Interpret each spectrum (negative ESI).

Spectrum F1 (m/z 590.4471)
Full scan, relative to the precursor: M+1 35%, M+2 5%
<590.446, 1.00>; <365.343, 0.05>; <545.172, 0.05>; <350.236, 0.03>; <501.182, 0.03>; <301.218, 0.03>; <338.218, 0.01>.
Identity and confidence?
Not annotated. Retention 329 s. Collision energy 25.

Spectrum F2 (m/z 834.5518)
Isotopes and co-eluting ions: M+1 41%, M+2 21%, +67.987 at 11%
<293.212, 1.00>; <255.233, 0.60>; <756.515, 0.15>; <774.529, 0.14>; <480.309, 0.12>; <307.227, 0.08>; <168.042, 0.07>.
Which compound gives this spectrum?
Lipid PC 34:2;O2 (C42H80NO10P, [M+HCOO]-); chains and positions are not fixed. Confidence 0.90. Retention 330 s. Collision energy 25.
Peaks:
  255.233 = C16H31O2-
  293.212 = C18H29O3-
  307.227 = C19H31O3-
  480.309 = C23H47NO7P-
  774.529 = C41H77NO10P-

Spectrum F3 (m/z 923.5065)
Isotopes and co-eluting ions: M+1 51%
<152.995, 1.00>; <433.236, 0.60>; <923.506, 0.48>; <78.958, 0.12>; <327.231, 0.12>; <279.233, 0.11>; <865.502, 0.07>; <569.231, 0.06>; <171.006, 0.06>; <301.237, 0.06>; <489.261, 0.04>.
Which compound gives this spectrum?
*OCC(O)COP(=O)(O)OCC(O)COP(=O)(O)OCC(O)CO* with * = 2 chains, 36:4 in total, C45H82O15P2, [M-H]- (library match). Retention 331 s. Collision energy 25.
Peaks:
  152.995 = C3H6O5P-
  171.006 = C3H8O6P-
  279.233 = C18H31O2-
  433.236 = C21H38O7P-
  489.261 = C24H42O8P-
  923.506 = C45H81O15P2- (precursor)

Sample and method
Instrument: Thermo Q Exactive Plus Orbitrap
Method: negative mode, reversed phase C18
Run type: pooled QC
Run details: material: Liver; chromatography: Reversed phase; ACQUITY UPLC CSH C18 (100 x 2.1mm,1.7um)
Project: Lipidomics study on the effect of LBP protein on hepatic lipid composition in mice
